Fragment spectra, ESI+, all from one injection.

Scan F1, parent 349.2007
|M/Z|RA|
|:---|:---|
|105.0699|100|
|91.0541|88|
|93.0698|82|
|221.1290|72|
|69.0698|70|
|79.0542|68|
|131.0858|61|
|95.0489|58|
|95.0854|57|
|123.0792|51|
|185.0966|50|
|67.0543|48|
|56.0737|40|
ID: The ion is C20H29O5+.
Possible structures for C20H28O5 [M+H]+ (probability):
- CCC=CCC1C(=O)C=CC1(CCCCC1CCC(=O)O1)OC(C)=O (0.16)
- Megathyrin A, C=C1C(=O)C23C(O)C1CCC2C12COC3(O)CC1C(C)(C)CCC2O (0.09)
- Effusanin A, C=C1C(=O)C23CC1CCC2C12COC3(O)C(O)C1C(C)(C)CCC2O (0.06)
- Longikaurin A, C=C1C(=O)C23C(O)C1CCC2C12CCCC(C)(C)C1C(O)C3(O)OC2 (0.06)
- none of these (0.63)
Assigned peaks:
- 67.0543 C5H7+
- 69.0698 C5H9+
- 79.0542 C6H7+
- 91.0541 C7H7+
- 93.0698 C7H9+
- 95.0489 C6H7O+
- 95.0854 C7H11+
- 105.0699 C8H9+
- 131.0858 C10H11+
- 185.0966 C13H13O+

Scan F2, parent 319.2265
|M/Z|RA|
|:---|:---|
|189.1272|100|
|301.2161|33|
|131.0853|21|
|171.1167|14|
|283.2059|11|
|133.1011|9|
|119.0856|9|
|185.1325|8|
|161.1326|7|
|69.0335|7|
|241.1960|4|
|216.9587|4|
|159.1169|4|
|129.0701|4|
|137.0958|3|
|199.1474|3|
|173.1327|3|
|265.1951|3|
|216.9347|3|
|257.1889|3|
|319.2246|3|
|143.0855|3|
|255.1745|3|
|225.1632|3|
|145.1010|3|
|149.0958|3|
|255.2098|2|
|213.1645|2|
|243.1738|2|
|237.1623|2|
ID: The ion is C20H31O3+.
Assigned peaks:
- 69.0335 C4H5O+
- 119.0856 C9H11+
- 131.0853 C10H11+
- 133.1011 C10H13+
- 159.1169 C12H15+
- 161.1326 C12H17+
- 171.1167 C13H15+
- 185.1325 C14H17+
- 189.1272 C13H17O+
- 241.1960 C18H25+
- 283.2059 C20H27O+
- 301.2161 C20H29O2+
- 319.2246 C20H31O3+ (precursor)

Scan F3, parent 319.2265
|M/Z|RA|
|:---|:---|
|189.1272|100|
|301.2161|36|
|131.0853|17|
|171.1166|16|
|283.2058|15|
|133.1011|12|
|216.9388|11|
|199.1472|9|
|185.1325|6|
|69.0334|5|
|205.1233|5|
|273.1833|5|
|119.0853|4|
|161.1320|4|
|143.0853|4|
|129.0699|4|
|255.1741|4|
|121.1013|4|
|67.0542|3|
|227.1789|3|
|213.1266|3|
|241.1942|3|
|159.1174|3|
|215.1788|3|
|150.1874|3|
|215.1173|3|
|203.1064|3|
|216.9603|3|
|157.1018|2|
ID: The ion is C20H31O3+.
Assigned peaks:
- 69.0334 C4H5O+
- 119.0853 C9H11+
- 131.0853 C10H11+
- 133.1011 C10H13+
- 143.0853 C11H11+
- 161.1320 C12H17+
- 171.1166 C13H15+
- 185.1325 C14H17+
- 189.1272 C13H17O+
- 199.1472 C15H19+
- 205.1233 C13H17O2+
- 283.2058 C20H27O+
- 301.2161 C20H29O2+

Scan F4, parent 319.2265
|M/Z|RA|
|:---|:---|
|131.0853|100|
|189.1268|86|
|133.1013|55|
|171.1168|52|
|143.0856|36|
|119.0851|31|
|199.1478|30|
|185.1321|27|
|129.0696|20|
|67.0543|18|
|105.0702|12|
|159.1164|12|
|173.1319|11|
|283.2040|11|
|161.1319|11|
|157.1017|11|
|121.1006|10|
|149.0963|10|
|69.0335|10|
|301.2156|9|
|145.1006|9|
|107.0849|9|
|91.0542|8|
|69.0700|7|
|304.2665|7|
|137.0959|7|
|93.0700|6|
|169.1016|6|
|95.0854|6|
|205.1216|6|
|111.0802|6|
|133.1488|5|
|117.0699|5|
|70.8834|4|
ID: The ion is C20H31O3+.
Assigned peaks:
- 67.0543 C5H7+
- 69.0335 C4H5O+
- 69.0700 C5H9+
- 91.0542 C7H7+
- 93.0700 C7H9+
- 95.0854 C7H11+
- 105.0702 C8H9+
- 107.0849 C8H11+
- 111.0802 C7H11O+
- 117.0699 C9H9+
- 119.0851 C9H11+
- 121.1006 C9H13+
- 129.0696 C10H9+
- 131.0853 C10H11+
- 133.1013 C10H13+
- 137.0959 C9H13O+
- 143.0856 C11H11+
- 145.1006 C11H13+
- 149.0963 C10H13O+
- 157.1017 C12H13+
- 159.1164 C12H15+
- 161.1319 C12H17+
- 169.1016 C13H13+
- 171.1168 C13H15+
- 173.1319 C13H17+
- 185.1321 C14H17+
- 189.1268 C13H17O+
- 199.1478 C15H19+
- 205.1216 C13H17O2+
- 301.2156 C20H29O2+

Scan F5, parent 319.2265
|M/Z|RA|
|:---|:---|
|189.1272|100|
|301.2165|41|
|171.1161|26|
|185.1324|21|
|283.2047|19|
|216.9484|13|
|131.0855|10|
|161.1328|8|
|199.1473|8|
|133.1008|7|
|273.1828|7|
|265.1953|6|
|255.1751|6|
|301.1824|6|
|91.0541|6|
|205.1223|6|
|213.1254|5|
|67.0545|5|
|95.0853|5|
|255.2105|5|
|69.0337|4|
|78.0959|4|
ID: The ion is C20H31O3+.
Assigned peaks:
- 67.0545 C5H7+
- 69.0337 C4H5O+
- 91.0541 C7H7+
- 95.0853 C7H11+
- 131.0855 C10H11+
- 133.1008 C10H13+
- 161.1328 C12H17+
- 171.1161 C13H15+
- 185.1324 C14H17+
- 189.1272 C13H17O+
- 199.1473 C15H19+
- 205.1223 C13H17O2+
- 255.1751 C18H23O+
- 255.2105 C19H27+
- 265.1953 C20H25+
- 283.2047 C20H27O+
- 301.2165 C20H29O2+

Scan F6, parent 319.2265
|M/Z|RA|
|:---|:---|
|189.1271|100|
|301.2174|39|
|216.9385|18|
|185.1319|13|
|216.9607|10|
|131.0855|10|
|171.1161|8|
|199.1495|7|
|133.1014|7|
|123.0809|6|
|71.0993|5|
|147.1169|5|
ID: The ion is C20H31O3+.
Possible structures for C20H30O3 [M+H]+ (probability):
- 8-(4-hexylphenyl)-8-oxooctanoic acid, CCCCCCc1ccc(C(=O)CCCCCCC(=O)O)cc1 (0.12)
- abieta-8,11,13-triene-7,15,18-triol, CC(C)(O)c1ccc2c(c1)C(O)CC1C(C)(CO)CCCC21C (0.03)
- none of these (0.85)
Assigned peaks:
- 123.0809 C8H11O+
- 131.0855 C10H11+
- 133.1014 C10H13+
- 147.1169 C11H15+
- 171.1161 C13H15+
- 185.1319 C14H17+
- 189.1271 C13H17O+

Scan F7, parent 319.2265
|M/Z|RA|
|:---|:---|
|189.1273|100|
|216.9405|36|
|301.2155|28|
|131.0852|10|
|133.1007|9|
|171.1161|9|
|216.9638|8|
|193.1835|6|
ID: The ion is C20H31O3+.
Possible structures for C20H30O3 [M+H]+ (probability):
- 8-(4-hexylphenyl)-8-oxooctanoic acid, CCCCCCc1ccc(C(=O)CCCCCCC(=O)O)cc1 (0.12)
- abieta-8,11,13-triene-7,15,18-triol, CC(C)(O)c1ccc2c(c1)C(O)CC1C(C)(CO)CCCC21C (0.03)
- none of these (0.85)
Assigned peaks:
- 131.0852 C10H11+
- 133.1007 C10H13+
- 171.1161 C13H15+
- 189.1273 C13H17O+
- 301.2155 C20H29O2+

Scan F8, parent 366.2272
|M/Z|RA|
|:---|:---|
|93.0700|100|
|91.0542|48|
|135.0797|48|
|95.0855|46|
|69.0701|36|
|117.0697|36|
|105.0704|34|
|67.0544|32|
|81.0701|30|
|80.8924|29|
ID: The ion is C20H32NO5+.
Assigned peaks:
- 67.0544 C5H7+
- 69.0701 C5H9+
- 81.0701 C6H9+
- 91.0542 C7H7+
- 93.0700 C7H9+
- 95.0855 C7H11+
- 105.0704 C8H9+
- 117.0697 C9H9+
- 135.0797 C9H11O+
